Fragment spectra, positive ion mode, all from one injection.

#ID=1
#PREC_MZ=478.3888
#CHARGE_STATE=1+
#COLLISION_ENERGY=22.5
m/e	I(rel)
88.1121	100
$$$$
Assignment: The ion is C29H52NO4+. Estimated probability 0.97. Retention time: 407 s.
Peaks: 88.1121: C5H14N+

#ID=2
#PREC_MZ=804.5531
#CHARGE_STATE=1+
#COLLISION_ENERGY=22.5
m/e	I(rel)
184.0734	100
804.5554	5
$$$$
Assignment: Lipid PC 38:7 (C46H78NO8P, [M+H]+); chains and positions are not fixed. Estimated probability 1.00. Retention time: 408 s.
Peaks: 184.0734: C5H15NO4P+; 804.5554: C46H79NO8P+ precursor

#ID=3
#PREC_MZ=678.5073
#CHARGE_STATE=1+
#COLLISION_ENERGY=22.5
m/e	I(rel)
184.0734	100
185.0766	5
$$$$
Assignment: Lipid PC 28:0 (C36H72NO8P, [M+H]+); chains and positions are not fixed. Estimated probability 1.00. Retention time: 410 s.
Peaks: 184.0734: C5H15NO4P+

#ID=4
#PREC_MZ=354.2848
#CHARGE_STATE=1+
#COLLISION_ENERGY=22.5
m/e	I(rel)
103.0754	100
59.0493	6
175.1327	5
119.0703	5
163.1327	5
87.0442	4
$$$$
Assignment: C17H40NO6+; most likely C17H36O6 as [M+NH4]+. No structure assigned. Class: Organooxygen compounds. Estimated probability 0.94. Retention time: 410 s.
Ranked candidates for C17H36O6 [M+NH4]+: CCCCOCCOCCOCOCCOCCOCCCC, p=0.28; something else, p=0.72
Peaks: 59.0493: C3H7O+; 103.0754: C5H11O2+; 119.0703: C5H11O3+; 163.1327: C8H19O3+ (loss of C9H21NO3); 175.1327: C9H19O3+ (loss of C8H21NO3)

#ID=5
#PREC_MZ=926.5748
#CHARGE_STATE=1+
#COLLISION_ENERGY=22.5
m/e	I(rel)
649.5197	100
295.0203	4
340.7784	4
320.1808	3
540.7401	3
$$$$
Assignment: PI 40:7, C49H81O13P, [M+NH4]+; phosphatidylinositol by its class-specific fragments. Only the total of carbons and double bonds is known. Retention time: 410 s.

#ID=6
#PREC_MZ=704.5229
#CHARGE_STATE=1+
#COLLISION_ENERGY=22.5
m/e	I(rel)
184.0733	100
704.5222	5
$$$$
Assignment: C38H75NO8P+; most likely C38H74NO8P as [M+H]+. No structure assigned. Class: Glycerophospholipids. Estimated probability 1.00. Retention time: 411 s.
Peaks: 184.0733: C5H15NO4P+; 704.5222: C38H75NO8P+ precursor

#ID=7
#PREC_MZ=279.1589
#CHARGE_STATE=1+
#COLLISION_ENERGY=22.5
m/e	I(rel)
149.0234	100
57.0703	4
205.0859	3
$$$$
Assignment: The ion is C16H23O4+. Class: Benzene and substituted derivatives. Estimated probability 1.00. Retention time: 411 s.
Ranked candidates for C16H22O4 [M+H]+: Dibutyl phthalate, CCCCOC(=O)c1ccccc1C(=O)OCCCC, p=0.44; Diisobutyl phthalate, CC(C)COC(=O)c1ccccc1C(=O)OCC(C)C, p=0.07; Butyl isobutyl phthalate, CCCCOC(=O)c1ccccc1C(=O)OCC(C)C, p=0.05; Octyl hydrogen phthalate, CCCCCCCCOC(=O)c1ccccc1C(=O)O, p=0.04; something else, p=0.40
Peaks: 149.0234: C8H5O3+ (loss of C8H18O)

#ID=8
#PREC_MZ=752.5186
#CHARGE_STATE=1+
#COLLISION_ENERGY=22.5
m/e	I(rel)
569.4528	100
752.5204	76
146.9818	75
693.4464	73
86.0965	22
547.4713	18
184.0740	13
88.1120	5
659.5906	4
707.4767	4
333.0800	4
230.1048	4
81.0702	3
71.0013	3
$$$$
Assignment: C40H76NNaO8P+; most likely C40H76NO8P as [M+Na]+. No structure assigned. Class: Glycerophospholipids. Estimated probability 0.96. Retention time: 411 s.
Peaks: 86.0965: C5H12N+; 88.1120: C5H14N+; 146.9818: C2H5NaO4P+; 693.4464: C37H67NaO8P+ (loss of C3H9N); 752.5204: C40H76NNaO8P+ precursor

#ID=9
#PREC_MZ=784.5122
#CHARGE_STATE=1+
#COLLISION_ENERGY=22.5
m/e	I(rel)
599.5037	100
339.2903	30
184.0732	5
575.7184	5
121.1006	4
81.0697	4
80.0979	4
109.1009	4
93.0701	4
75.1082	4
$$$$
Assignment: PS 36:4, C42H74NO10P, [M+H]+; phosphatidylserine by its class-specific fragments. Only the total of carbons and double bonds is known. Retention time: 412 s.
Peaks: 81.0697: C6H9+; 109.1009: C8H13+; 121.1006: C9H13+; 339.2903: C21H39O3+; 599.5037: C39H67O4+ (loss of C3H8NO6P)

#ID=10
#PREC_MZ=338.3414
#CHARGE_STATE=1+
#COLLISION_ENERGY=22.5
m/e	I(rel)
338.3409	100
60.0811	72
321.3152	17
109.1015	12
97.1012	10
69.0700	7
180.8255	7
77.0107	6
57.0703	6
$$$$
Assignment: The ion is C22H44NO+. Estimated probability 1.00. Retention time: 413 s.
Peaks: 57.0703: C4H9+; 60.0811: C3H10N+; 69.0700: C5H9+; 97.1012: C7H13+; 109.1015: C8H13+; 321.3152: C22H41O+ (loss of NH3); 338.3409: C22H44NO+ precursor

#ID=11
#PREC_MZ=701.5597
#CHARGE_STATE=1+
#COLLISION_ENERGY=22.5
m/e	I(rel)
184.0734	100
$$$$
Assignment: Lipid SM 34:2;O2 (C39H77N2O6P, [M+H]+); chains and positions are not fixed. Estimated probability 0.99. Retention time: 413 s.
Peaks: 184.0734: C5H15NO4P+

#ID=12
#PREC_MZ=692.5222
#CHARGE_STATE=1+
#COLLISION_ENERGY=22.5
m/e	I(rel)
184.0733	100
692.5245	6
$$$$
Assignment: C37H75NO8P+; most likely C37H74NO8P as [M+H]+. No structure assigned. Estimated probability 0.99. Retention time: 413 s.
Peaks: 184.0733: C5H15NO4P+; 692.5245: C37H75NO8P+ precursor

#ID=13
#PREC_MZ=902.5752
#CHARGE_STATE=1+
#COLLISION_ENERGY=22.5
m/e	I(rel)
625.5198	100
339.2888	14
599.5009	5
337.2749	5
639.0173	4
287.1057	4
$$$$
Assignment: [M+NH4]+ of PI 38:5, C47H81O13P (rule-based lipid annotation). Retention time: 414 s.
Peaks: 337.2749: C21H37O3+; 339.2888: C21H39O3+; 599.5009: C39H67O4+

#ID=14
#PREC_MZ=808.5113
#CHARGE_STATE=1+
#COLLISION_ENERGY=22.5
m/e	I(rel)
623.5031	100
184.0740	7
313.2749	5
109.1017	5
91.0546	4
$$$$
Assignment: Level 3: PS 38:6 | C44H74NO10P | [M+H]+. Sum composition; the individual chains are not resolved. Retention time: 414 s.
Peaks: 91.0546: C7H7+; 109.1017: C8H13+; 313.2749: C19H37O3+

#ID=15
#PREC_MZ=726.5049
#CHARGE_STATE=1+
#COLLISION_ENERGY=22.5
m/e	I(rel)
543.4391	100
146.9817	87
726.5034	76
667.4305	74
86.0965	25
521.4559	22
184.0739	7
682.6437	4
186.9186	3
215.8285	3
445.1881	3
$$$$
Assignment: Lipid PC 30:1 (C38H74NO8P, [M+Na]+); chains and positions are not fixed. Estimated probability 0.97. Retention time: 415 s.
Peaks: 86.0965: C5H12N+; 146.9817: C2H5NaO4P+; 667.4305: C35H65NaO8P+ (loss of C3H9N); 726.5034: C38H74NNaO8P+ precursor

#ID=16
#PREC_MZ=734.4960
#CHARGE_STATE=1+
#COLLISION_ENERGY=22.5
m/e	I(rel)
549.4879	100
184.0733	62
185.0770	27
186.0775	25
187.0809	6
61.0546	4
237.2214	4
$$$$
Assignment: C38H73NO10P+; most likely C38H72NO10P as [M+H]+. No structure assigned. Class: Glycerophospholipids. Estimated probability 0.95. Retention time: 415 s.
Peaks: 184.0733: C5H15NO4P+; 237.2214: C16H29O+; 549.4879: C35H65O4+ (loss of C3H8NO6P)

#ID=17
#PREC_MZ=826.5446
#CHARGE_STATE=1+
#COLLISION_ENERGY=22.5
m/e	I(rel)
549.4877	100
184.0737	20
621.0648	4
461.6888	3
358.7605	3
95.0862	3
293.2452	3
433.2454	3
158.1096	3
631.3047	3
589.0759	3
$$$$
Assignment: Level 3: PI 32:1 | C41H77O13P | [M+NH4]+. Only the total of carbons and double bonds is known. Retention time: 416 s.
Peaks: 549.4877: C35H65O4+

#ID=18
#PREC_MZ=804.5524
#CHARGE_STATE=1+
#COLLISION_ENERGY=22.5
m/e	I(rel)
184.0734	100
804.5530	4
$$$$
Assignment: [M+H]+ of PC 38:7, C46H78NO8P (rule-based lipid annotation). Only the total of carbons and double bonds is known. Retention time: 416 s.
Peaks: 184.0734: C5H15NO4P+; 804.5530: C46H79NO8P+ precursor

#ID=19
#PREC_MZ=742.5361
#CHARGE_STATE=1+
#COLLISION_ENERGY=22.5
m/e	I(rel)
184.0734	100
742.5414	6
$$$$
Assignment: C41H77NO8P+; most likely C41H76NO8P as [M+H]+. No structure assigned. Estimated probability 0.95. Retention time: 417 s.
Peaks: 184.0734: C5H15NO4P+; 742.5414: C41H77NO8P+ precursor

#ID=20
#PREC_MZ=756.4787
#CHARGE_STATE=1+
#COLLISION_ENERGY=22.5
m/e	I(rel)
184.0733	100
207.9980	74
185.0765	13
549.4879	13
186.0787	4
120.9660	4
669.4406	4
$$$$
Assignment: The ion is C38H72NNaO10P+. Class: Glycerophospholipids. Estimated probability 0.97. Retention time: 418 s.
Peaks: 207.9980: C3H8NNaO6P+

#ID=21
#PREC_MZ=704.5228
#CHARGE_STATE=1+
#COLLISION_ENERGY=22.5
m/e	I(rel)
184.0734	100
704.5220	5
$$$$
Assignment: C38H75NO8P+; most likely C38H74NO8P as [M+H]+. No structure assigned. Estimated probability 1.00. Retention time: 419 s.
Peaks: 184.0734: C5H15NO4P+; 704.5220: C38H75NO8P+ precursor

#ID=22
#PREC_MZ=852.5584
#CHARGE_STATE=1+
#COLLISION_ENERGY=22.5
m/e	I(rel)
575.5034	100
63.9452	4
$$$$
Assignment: C43H83NO13P+; most likely C43H79O13P as [M+NH4]+. No structure assigned. Estimated probability 0.94. Retention time: 419 s.
Peaks: 575.5034: C37H67O4+

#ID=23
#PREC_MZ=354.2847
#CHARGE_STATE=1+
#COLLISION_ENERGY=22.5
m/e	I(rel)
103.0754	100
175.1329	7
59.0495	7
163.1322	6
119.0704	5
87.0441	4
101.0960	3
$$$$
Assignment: C17H40NO6+; most likely C17H36O6 as [M+NH4]+. No structure assigned. Class: Organooxygen compounds. Estimated probability 0.94. Retention time: 419 s.
Ranked candidates for C17H36O6 [M+NH4]+: CCCCOCCOCCOCOCCOCCOCCCC, p=0.28; something else, p=0.72
Peaks: 59.0495: C3H7O+; 103.0754: C5H11O2+; 119.0704: C5H11O3+; 163.1322: C8H19O3+ (loss of C9H21NO3); 175.1329: C9H19O3+ (loss of C8H21NO3)

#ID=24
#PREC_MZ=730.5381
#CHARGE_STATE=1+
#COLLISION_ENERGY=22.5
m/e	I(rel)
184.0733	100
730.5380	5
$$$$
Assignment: The ion is C40H77NO8P+. Class: Glycerophospholipids. Estimated probability 0.91. Retention time: 420 s.
Peaks: 184.0733: C5H15NO4P+; 730.5380: C40H77NO8P+ precursor

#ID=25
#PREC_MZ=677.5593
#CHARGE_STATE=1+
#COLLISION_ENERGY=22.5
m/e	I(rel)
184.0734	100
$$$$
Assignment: SM 32:0;O2, C37H77N2O6P, [M+H]+; sphingomyelin by its class-specific fragments. Sum composition; the individual chains are not resolved. Retention time: 420 s.
Peaks: 184.0734: C5H15NO4P+

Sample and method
Organism: Homo sapiens
Instrument: Thermo Q Exactive Orbitrap
Material: HepG2 cells
Treatment: untreated control
Method: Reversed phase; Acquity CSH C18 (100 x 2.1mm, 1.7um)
Strain: HepG2
Time: 24 h
Project: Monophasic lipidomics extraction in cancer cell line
